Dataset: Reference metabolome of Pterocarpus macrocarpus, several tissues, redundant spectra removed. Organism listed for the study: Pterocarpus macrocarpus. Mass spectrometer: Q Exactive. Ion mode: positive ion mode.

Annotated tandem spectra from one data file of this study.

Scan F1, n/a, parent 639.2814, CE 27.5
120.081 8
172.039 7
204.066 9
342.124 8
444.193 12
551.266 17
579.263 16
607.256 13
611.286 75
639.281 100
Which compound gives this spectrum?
Ion C36H39N4O7+, likely [M+H]+ of C36H38N4O7; structure open. Likely class: Tetrapyrroles and derivatives.
Peaks:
- m/z 639.281 precursor
- m/z 611.286 C35H39N4O6+
- m/z 607.256 C35H35N4O6+
- m/z 551.266 C33H35N4O4+
- m/z 444.193 C26H26N3O4+
- m/z 342.124 C21H16N3O2+
- m/z 204.066 C11H10NO3+
- m/z 172.039 C10H6NO2+
- m/z 120.081 C8H10N+

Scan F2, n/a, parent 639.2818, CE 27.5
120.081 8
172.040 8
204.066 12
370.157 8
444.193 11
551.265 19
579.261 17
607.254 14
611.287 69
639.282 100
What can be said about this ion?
Ion C36H39N4O7+, likely [M+H]+ of C36H38N4O7; structure open. Likely class: Tetrapyrroles and derivatives.
Peaks:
- m/z 639.282 precursor
- m/z 611.287 C35H39N4O6+
- m/z 579.261 C34H35N4O5+
- m/z 551.265 C33H35N4O4+
- m/z 444.193 C26H26N3O4+
- m/z 370.157 C23H20N3O2+
- m/z 204.066 C11H10NO3+
- m/z 172.040 C10H6NO2+
- m/z 120.081 C8H10N+

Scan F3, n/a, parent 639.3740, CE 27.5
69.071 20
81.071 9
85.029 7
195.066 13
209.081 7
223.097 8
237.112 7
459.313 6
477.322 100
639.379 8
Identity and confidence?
Composition C34H55O11+; not identified further.
Peaks:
- m/z 639.379 precursor
- m/z 477.322 C28H45O6+
- m/z 459.313 C28H43O5+
- m/z 237.112 C13H17O4+
- m/z 223.097 C12H15O4+
- m/z 209.081 C11H13O4+
- m/z 195.066 C10H11O4+
- m/z 85.029 C4H5O2+
- m/z 81.071 C6H9+
- m/z 69.071 C5H9+

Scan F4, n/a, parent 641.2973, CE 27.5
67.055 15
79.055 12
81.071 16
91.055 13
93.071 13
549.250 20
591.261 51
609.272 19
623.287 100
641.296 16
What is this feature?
Ion C36H41N4O7+, likely [M+H]+ of C36H40N4O7; structure open. Likely class: Tetrapyrroles and derivatives.
Peaks:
- m/z 641.296 precursor
- m/z 623.287 C36H39N4O6+
- m/z 609.272 C35H37N4O6+
- m/z 591.261 C35H35N4O5+
- m/z 549.250 C33H33N4O4+
- m/z 93.071 C7H9+
- m/z 91.055 C7H7+
- m/z 81.071 C6H9+
- m/z 79.055 C6H7+
- m/z 67.055 C5H7+

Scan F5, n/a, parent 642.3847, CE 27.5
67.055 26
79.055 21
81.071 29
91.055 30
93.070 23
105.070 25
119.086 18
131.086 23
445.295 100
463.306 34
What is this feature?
Ion C33H56NO11+, likely [M+NH4]+ of C33H52O11; structure open.
Peaks:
- m/z 463.306 C27H43O6+
- m/z 445.295 C27H41O5+
- m/z 131.086 C10H11+
- m/z 119.086 C9H11+
- m/z 105.070 C8H9+
- m/z 93.070 C7H9+
- m/z 91.055 C7H7+
- m/z 81.071 C6H9+
- m/z 79.055 C6H7+
- m/z 67.055 C5H7+

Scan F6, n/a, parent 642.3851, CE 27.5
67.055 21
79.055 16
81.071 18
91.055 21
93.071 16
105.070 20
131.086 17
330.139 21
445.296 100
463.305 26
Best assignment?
Ion C33H56NO11+, likely [M+NH4]+ of C33H52O11; structure open.
Peaks:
- m/z 463.305 C27H43O6+
- m/z 445.296 C27H41O5+
- m/z 131.086 C10H11+
- m/z 105.070 C8H9+
- m/z 93.071 C7H9+
- m/z 91.055 C7H7+
- m/z 81.071 C6H9+
- m/z 79.055 C6H7+
- m/z 67.055 C5H7+

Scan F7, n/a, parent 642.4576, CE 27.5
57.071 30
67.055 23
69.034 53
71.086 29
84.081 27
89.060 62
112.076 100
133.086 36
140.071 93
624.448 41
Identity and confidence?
Best ion formula, uncertain: C35H64NO9+.
Peaks:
- m/z 624.448 C35H62NO8+
- m/z 140.071 C7H10NO2+
- m/z 112.076 C6H10NO+
- m/z 84.081 C5H10N+
- m/z 71.086 C5H11+
- m/z 69.034 C4H5O+
- m/z 67.055 C5H7+
- m/z 57.071 C4H9+

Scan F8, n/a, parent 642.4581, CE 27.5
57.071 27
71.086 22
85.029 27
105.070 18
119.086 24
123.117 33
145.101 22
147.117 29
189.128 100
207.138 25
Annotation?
Ion C35H64NO9+, likely [M+NH4]+ of C35H60O9; structure open.
Peaks:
- m/z 207.138 C13H19O2+
- m/z 189.128 C13H17O+
- m/z 147.117 C11H15+
- m/z 145.101 C11H13+
- m/z 123.117 C9H15+
- m/z 119.086 C9H11+
- m/z 105.070 C8H9+
- m/z 85.029 C4H5O2+
- m/z 71.086 C5H11+
- m/z 57.071 C4H9+

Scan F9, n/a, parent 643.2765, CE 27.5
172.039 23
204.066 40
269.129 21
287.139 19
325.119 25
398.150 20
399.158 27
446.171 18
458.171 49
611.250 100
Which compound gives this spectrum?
Level 2: Ep-PxB-6 | C35H38N4O8 | [M+H]+ | C=CC1=C(C)C(=Cc2[nH]c(C3c4[nH]c(Cc5[nH]c(C=O)c(C)c5CCO)c(C)c4C(=O)C3C(=O)OC)c(CCC(=O)O)c2C)NC1=O.
Peaks:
- m/z 611.250 C34H35N4O7+
- m/z 458.171 C23H26N2O8+•
- m/z 446.171 C22H26N2O8+•
- m/z 399.158 C24H21N3O3+•
- m/z 398.150 C24H20N3O3+
- m/z 325.119 C18H17N2O4+
- m/z 287.139 C16H19N2O3+ from *c1[nH]c(C=C2NC(=O)C(C=C)=C2C)c(C)c1CCC(=O)O
- m/z 269.129 C16H17N2O2+
- m/z 204.066 C11H10NO3+
- m/z 172.039 C10H6NO2+

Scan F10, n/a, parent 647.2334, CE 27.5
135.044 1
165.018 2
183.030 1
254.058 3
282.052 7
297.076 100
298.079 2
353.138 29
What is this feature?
Ion C32H39O14+, likely [M+H]+ of C32H38O14; structure open. Likely class: Isoflavonoids.
Peaks:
- m/z 353.138 C21H21O5+
- m/z 297.076 C17H13O5+

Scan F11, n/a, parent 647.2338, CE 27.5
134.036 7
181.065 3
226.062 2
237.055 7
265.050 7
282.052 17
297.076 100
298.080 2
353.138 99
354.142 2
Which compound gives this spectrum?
Ion C32H39O14+, likely [M+H]+ of C32H38O14; structure open. Likely class: Isoflavonoids.
Peaks:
- m/z 353.138 C21H21O5+
- m/z 297.076 C17H13O5+
- m/z 282.052 C16H10O5+•
- m/z 265.050 C16H9O4+
- m/z 237.055 C15H9O3+

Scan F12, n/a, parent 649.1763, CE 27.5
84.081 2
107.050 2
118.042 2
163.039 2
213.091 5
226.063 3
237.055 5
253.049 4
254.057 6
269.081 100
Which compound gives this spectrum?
Composition C30H33O16+; not identified further. Likely class: Isoflavonoids.
Peaks:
- m/z 269.081 C16H13O4+
- m/z 237.055 C15H9O3+
- m/z 213.091 C14H13O2+

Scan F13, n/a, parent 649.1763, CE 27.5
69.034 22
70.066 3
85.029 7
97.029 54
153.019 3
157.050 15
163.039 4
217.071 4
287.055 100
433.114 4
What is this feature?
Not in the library, but it fragments like a known compound (CC(=O)OC1C(C)OC(Oc2c(-c3ccc(O)cc3)oc3cc(OC4OC(C)C(O)C(O)C4O)cc(O)c3c2=O)C(O)C1O) offset by +27.9949 = +CO. So [M+H]+ of C30H32O16. Treat the relationship as a lead only.
Peaks:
- m/z 433.114 C21H21O10+
- m/z 287.055 C15H11O6+
- m/z 217.071 C9H13O6+
- m/z 157.050 C7H9O4+
- m/z 153.019 C7H5O4+
- m/z 97.029 C5H5O2+
- m/z 85.029 C4H5O2+
- m/z 69.034 C4H5O+

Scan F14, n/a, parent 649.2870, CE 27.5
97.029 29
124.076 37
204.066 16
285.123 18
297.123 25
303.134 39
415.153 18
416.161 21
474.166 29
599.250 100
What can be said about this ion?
Ion C34H41N4O9+, likely [M+H]+ of C34H40N4O9; structure open. Likely class: Tetrapyrroles and derivatives.
Peaks:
- m/z 599.250 C33H35N4O7+
- m/z 474.166 C26H24N3O6+
- m/z 416.161 C24H22N3O4+
- m/z 415.153 C24H21N3O4+•
- m/z 303.134 C16H19N2O4+
- m/z 297.123 C17H17N2O3+
- m/z 204.066 C11H10NO3+
- m/z 124.076 C7H10NO+
- m/z 97.029 C5H5O2+

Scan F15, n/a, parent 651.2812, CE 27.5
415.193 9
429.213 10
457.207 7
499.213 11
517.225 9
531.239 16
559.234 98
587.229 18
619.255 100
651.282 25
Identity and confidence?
Ion C37H39N4O7+, likely [M+H]+ of C37H38N4O7; structure open. Likely class: Tetrapyrroles and derivatives.
Possible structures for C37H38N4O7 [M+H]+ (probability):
- Petasiphyll A, C=Cc1c(C)c2cc3nc(c4c5[nH]c(cc6nc(cc1[nH]2)C(C=O)=C6CC)c(C)c5C(=O)C4(OC)C(=O)OC)C(CCC(=O)OC)C3C: 0.13
- C=Cc1c(C)c2cc3nc(c(C(=O)C(=O)OC)c4nc(cc5[nH]c(cc1[nH]2)c(C)c5CC)C(C)=C4C(=O)OC)C(CCC(=O)OC)=C3C (in silico): 0.05
- other: 0.82
Peaks:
- m/z 651.282 precursor
- m/z 619.255 C36H35N4O6+
- m/z 587.229 C35H31N4O5+
- m/z 559.234 C34H31N4O4+
- m/z 415.193 C28H23N4+

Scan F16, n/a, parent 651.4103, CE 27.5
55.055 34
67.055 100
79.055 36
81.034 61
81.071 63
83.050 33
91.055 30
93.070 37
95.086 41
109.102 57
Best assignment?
Composition C36H59O10+; not identified further.
Peaks:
- m/z 109.102 C8H13+
- m/z 95.086 C7H11+
- m/z 93.070 C7H9+
- m/z 91.055 C7H7+
- m/z 83.050 C5H7O+
- m/z 81.071 C6H9+
- m/z 81.034 C5H5O+
- m/z 79.055 C6H7+
- m/z 67.055 C5H7+
- m/z 55.055 C4H7+

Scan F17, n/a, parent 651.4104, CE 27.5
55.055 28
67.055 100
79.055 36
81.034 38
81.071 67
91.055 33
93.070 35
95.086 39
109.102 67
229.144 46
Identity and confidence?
Composition C36H59O10+; not identified further.
Peaks:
- m/z 229.144 C12H21O4+
- m/z 109.102 C8H13+
- m/z 95.086 C7H11+
- m/z 93.070 C7H9+
- m/z 91.055 C7H7+
- m/z 81.071 C6H9+
- m/z 81.034 C5H5O+
- m/z 79.055 C6H7+
- m/z 67.055 C5H7+
- m/z 55.055 C4H7+

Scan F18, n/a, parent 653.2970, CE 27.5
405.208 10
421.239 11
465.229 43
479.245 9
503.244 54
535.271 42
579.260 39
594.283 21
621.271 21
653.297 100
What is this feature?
Ion C37H41N4O7+, likely [M+H]+ of C37H40N4O7; structure open. Likely class: Tetrapyrroles and derivatives.
Possible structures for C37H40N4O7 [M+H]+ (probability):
- C=Cc1c(C)c2cc3nc(c4c5nc(cc6[nH]c(cc1[nH]2)c(C)c6CC)C(C)=C5C(=O)OC4(OC)C(=O)OC)C(CCC(=O)OC)C3C: 0.30
- C=Cc1c2[nH]c(c1C)C=C1N=C(C(=C(O)C(=O)OC)C3=NC(=CC4=NC(=C2)C(C)=C4CC)C(C)=C3C(=O)OC)C(CCC(=O)OC)C1C: 0.24
- CCC1=C(C=O)c2cc3[nH]c(cc4nc(c5c6[nH]c(cc1n2)c(C)c6C(=O)C5(OC)C(=O)OC)C(CCC(=O)OC)C4C)c(C)c3CC (in silico): 0.03
- other: 0.43
Peaks:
- m/z 653.297 precursor
- m/z 621.271 C36H37N4O6+

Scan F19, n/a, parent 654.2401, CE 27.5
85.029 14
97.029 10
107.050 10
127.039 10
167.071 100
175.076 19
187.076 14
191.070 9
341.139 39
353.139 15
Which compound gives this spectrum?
Ion C30H40NO15+, likely [M+NH4]+ of C30H36O15; structure open. Likely class: 2-arylbenzofuran flavonoids.
Peaks:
- m/z 353.139 C21H21O5+
- m/z 341.139 C20H21O5+
- m/z 191.070 C11H11O3+
- m/z 187.076 C12H11O2+
- m/z 175.076 C11H11O2+
- m/z 167.071 C9H11O3+
- m/z 127.039 C6H7O3+
- m/z 107.050 C7H7O+
- m/z 97.029 C5H5O2+
- m/z 85.029 C4H5O2+

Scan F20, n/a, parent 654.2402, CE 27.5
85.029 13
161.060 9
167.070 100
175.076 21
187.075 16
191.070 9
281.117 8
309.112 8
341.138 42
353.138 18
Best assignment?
Ion C30H40NO15+, likely [M+NH4]+ of C30H36O15; structure open. Likely class: 2-arylbenzofuran flavonoids.
Peaks:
- m/z 353.138 C21H21O5+
- m/z 341.138 C20H21O5+
- m/z 281.117 C18H17O3+
- m/z 191.070 C11H11O3+
- m/z 187.075 C12H11O2+
- m/z 175.076 C11H11O2+
- m/z 167.070 C9H11O3+
- m/z 161.060 C10H9O2+
- m/z 85.029 C4H5O2+

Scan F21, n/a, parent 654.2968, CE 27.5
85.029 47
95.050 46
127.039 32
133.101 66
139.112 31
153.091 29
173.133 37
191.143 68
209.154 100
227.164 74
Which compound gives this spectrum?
Ion C28H48NO16+, likely [M+NH4]+ of C28H44O16; structure open.
Peaks:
- m/z 227.164 C13H23O3+
- m/z 209.154 C13H21O2+
- m/z 191.143 C13H19O+
- m/z 173.133 C13H17+
- m/z 153.091 C9H13O2+
- m/z 139.112 C9H15O+
- m/z 133.101 C10H13+
- m/z 127.039 C6H7O3+
- m/z 95.050 C6H7O+
- m/z 85.029 C4H5O2+

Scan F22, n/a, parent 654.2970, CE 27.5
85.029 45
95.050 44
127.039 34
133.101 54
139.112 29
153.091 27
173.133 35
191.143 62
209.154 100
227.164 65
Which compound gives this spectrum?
Composition C28H48NO16+; not identified further.
Peaks:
- m/z 227.164 C13H23O3+
- m/z 209.154 C13H21O2+
- m/z 191.143 C13H19O+
- m/z 173.133 C13H17+
- m/z 153.091 C9H13O2+
- m/z 139.112 C9H15O+
- m/z 133.101 C10H13+
- m/z 127.039 C6H7O3+
- m/z 95.050 C6H7O+
- m/z 85.029 C4H5O2+

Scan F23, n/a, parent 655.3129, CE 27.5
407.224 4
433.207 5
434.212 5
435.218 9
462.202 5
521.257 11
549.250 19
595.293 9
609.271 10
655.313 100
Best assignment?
Ion C37H43N4O7+, likely [M+H]+ of C37H42N4O7; structure open. Likely class: Tetrapyrroles and derivatives.
Peaks:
- m/z 655.313 precursor
- m/z 609.271 C35H37N4O6+
- m/z 595.293 C35H39N4O5+
- m/z 549.250 C33H33N4O4+
- m/z 521.257 C32H33N4O3+
- m/z 434.212 C30H28NO2+
- m/z 407.224 C27H27N4+

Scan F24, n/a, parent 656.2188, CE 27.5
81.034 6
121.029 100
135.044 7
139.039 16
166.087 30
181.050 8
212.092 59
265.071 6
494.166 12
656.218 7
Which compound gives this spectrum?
Best ion formula, uncertain: C29H38NO16+.
Peaks:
- m/z 656.218 precursor
- m/z 494.166 C23H28NO11+
- m/z 265.071 C13H13O6+
- m/z 212.092 C10H14NO4+
- m/z 181.050 C9H9O4+
- m/z 166.087 C9H12NO2+
- m/z 139.039 C7H7O3+
- m/z 135.044 C8H7O2+
- m/z 121.029 C7H5O2+
- m/z 81.034 C5H5O+

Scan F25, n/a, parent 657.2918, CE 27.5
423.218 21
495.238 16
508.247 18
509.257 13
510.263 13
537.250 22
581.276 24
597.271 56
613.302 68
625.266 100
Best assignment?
Ion C36H41N4O8+, likely [M+H]+ of C36H40N4O8; structure open. Likely class: Tetrapyrroles and derivatives.
Peaks:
- m/z 625.266 C35H37N4O7+
- m/z 613.302 C35H41N4O6+
- m/z 597.271 C34H37N4O6+
- m/z 581.276 C34H37N4O5+

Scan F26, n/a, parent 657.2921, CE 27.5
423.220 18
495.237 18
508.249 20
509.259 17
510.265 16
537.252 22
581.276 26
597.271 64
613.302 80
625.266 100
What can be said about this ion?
Ion C36H41N4O8+, likely [M+H]+ of C36H40N4O8; structure open. Likely class: Tetrapyrroles and derivatives.
Peaks:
- m/z 625.266 C35H37N4O7+
- m/z 613.302 C35H41N4O6+
- m/z 581.276 C34H37N4O5+
- m/z 537.252 C32H33N4O4+
- m/z 510.265 C33H36NO4+
- m/z 495.237 C27H33N3O6+•
- m/z 423.220 C27H27N4O+

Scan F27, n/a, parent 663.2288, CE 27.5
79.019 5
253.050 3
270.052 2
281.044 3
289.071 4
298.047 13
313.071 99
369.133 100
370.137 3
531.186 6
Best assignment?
Ion C32H39O15+, likely [M+H]+ of C32H38O15; structure open.
Peaks:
- m/z 531.186 C27H31O11+
- m/z 369.133 C21H21O6+
- m/z 313.071 C17H13O6+
- m/z 298.047 C16H10O6+•
- m/z 79.019 C5H3O+

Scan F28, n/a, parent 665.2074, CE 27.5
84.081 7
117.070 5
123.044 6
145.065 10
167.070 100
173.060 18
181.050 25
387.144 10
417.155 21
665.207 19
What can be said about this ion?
Composition C31H37O16+; not identified further. Likely class: Lignan glycosides.
Peaks:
- m/z 665.207 precursor
- m/z 417.155 C22H25O8+
- m/z 387.144 C21H23O7+
- m/z 181.050 C9H9O4+
- m/z 173.060 C11H9O2+
- m/z 167.070 C9H11O3+
- m/z 145.065 C10H9O+
- m/z 123.044 C7H7O2+
- m/z 117.070 C9H9+

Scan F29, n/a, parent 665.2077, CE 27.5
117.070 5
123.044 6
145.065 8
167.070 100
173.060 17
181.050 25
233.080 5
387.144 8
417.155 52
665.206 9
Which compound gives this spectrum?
Composition C31H37O16+; not identified further. Likely class: Lignan glycosides.
Peaks:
- m/z 665.206 precursor
- m/z 417.155 C22H25O8+
- m/z 233.080 C13H13O4+
- m/z 181.050 C9H9O4+
- m/z 173.060 C11H9O2+
- m/z 167.070 C9H11O3+
- m/z 145.065 C10H9O+
- m/z 123.044 C7H7O2+
- m/z 117.070 C9H9+

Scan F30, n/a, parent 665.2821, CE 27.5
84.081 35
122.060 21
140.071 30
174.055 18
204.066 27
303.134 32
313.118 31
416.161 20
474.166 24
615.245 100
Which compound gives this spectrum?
Ion C34H41N4O10+, likely [M+H]+ of C34H40N4O10; structure open. Likely class: Tetrapyrroles and derivatives.
Peaks:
- m/z 615.245 C33H35N4O8+
- m/z 474.166 C26H24N3O6+
- m/z 416.161 C24H22N3O4+
- m/z 313.118 C17H17N2O4+
- m/z 303.134 C16H19N2O4+
- m/z 204.066 C11H10NO3+
- m/z 174.055 C10H8NO2+
- m/z 140.071 C7H10NO2+
- m/z 122.060 C7H8NO+
- m/z 84.081 C5H10N+

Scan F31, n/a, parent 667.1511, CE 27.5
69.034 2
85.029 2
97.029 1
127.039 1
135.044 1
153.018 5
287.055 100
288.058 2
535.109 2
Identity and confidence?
Composition C29H31O18+; not identified further. Likely class: Flavonoids.
Peaks:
- m/z 287.055 C15H11O6+
- m/z 153.018 C7H5O4+

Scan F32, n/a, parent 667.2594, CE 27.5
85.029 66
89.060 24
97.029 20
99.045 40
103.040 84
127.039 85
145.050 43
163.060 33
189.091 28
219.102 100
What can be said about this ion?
Ion C32H43O15+, likely [M+H]+ of C32H42O15; structure open. Likely class: Lignan glycosides.
Possible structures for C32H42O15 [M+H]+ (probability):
- COc1cc(C2c3cc(O)c(OC)cc3CC(CO)C2COC2OC(COC(=O)CC(C)(O)CC(=O)O)C(O)C(O)C2O)ccc1O (in silico): 0.14
- COc1cc(C2OCC(Cc3ccc(OC4OC(COC(=O)CC(C)(O)CC(=O)O)C(O)C(O)C4O)c(OC)c3)C2CO)ccc1O (in silico): 0.04
- other: 0.82
Peaks:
- m/z 219.102 C13H15O3+
- m/z 189.091 C12H13O2+
- m/z 163.060 C6H11O5+
- m/z 145.050 C6H9O4+
- m/z 127.039 C6H7O3+
- m/z 103.040 C4H7O3+
- m/z 99.045 C5H7O2+
- m/z 97.029 C5H5O2+
- m/z 89.060 C4H9O2+
- m/z 85.029 C4H5O2+

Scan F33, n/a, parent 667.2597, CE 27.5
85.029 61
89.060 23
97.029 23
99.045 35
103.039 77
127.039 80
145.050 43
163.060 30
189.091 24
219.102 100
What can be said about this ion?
Ion C32H43O15+, likely [M+H]+ of C32H42O15; structure open. Likely class: Lignan glycosides.
Possible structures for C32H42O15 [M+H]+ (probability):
- COc1cc(C2c3cc(O)c(OC)cc3CC(CO)C2COC2OC(COC(=O)CC(C)(O)CC(=O)O)C(O)C(O)C2O)ccc1O (in silico): 0.14
- COc1cc(C2OCC(Cc3ccc(OC4OC(COC(=O)CC(C)(O)CC(=O)O)C(O)C(O)C4O)c(OC)c3)C2CO)ccc1O (in silico): 0.04
- other: 0.82
Peaks:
- m/z 219.102 C13H15O3+
- m/z 189.091 C12H13O2+
- m/z 163.060 C6H11O5+
- m/z 145.050 C6H9O4+
- m/z 127.039 C6H7O3+
- m/z 103.039 C4H7O3+
- m/z 99.045 C5H7O2+
- m/z 97.029 C5H5O2+
- m/z 89.060 C4H9O2+
- m/z 85.029 C4H5O2+

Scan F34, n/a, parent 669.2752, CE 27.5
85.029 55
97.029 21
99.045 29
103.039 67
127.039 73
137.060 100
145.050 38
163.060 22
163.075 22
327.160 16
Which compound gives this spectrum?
Composition C32H45O15+; not identified further. Likely class: Lignan glycosides.
Peaks:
- m/z 327.160 C20H23O4+
- m/z 163.075 C10H11O2+
- m/z 163.060 C6H11O5+
- m/z 145.050 C6H9O4+
- m/z 137.060 C8H9O2+
- m/z 127.039 C6H7O3+
- m/z 103.039 C4H7O3+
- m/z 99.045 C5H7O2+
- m/z 97.029 C5H5O2+
- m/z 85.029 C4H5O2+

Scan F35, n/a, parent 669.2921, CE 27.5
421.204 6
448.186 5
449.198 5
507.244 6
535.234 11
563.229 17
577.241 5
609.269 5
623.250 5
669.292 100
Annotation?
Ion C37H41N4O8+, likely [M+H]+ of C37H40N4O8; structure open. Likely class: Tetrapyrroles and derivatives.
Peaks:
- m/z 669.292 precursor
- m/z 623.250 C35H35N4O7+
- m/z 563.229 C33H31N4O5+
- m/z 507.244 C36H31N2O+
- m/z 448.186 C22H28N2O8+•
- m/z 421.204 C27H25N4O+

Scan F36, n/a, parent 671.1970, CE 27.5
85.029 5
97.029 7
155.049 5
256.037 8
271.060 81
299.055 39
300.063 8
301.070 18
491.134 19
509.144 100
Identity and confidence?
Ion C33H35O15+, likely [M+H]+ of C33H34O15; structure open. Likely class: Isoflavonoids.
Peaks:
- m/z 509.144 C27H25O10+
- m/z 491.134 C27H23O9+
- m/z 301.070 C16H13O6+
- m/z 299.055 C16H11O6+
- m/z 271.060 C15H11O5+
- m/z 155.049 C11H7O+
- m/z 97.029 C5H5O2+
- m/z 85.029 C4H5O2+

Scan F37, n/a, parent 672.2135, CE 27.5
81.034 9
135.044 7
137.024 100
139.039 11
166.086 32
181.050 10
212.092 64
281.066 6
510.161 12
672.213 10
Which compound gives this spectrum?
Best ion formula, uncertain: C29H38NO17+.
Peaks:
- m/z 672.213 precursor
- m/z 510.161 C23H28NO12+
- m/z 281.066 C13H13O7+
- m/z 212.092 C10H14NO4+
- m/z 181.050 C9H9O4+
- m/z 166.086 C9H12NO2+
- m/z 139.039 C7H7O3+
- m/z 137.024 C7H5O3+
- m/z 135.044 C8H7O2+
- m/z 81.034 C5H5O+

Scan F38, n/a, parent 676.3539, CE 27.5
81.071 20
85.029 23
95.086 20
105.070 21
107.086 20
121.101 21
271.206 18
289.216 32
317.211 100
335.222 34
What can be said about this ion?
Ion C32H54NO14+, likely [M+NH4]+ of C32H50O14; structure open. Likely class: Prenol lipids.
Peaks:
- m/z 317.211 C20H29O3+
- m/z 289.216 C19H29O2+
- m/z 271.206 C19H27O+
- m/z 121.101 C9H13+
- m/z 107.086 C8H11+
- m/z 105.070 C8H9+
- m/z 95.086 C7H11+
- m/z 85.029 C4H5O2+
- m/z 81.071 C6H9+
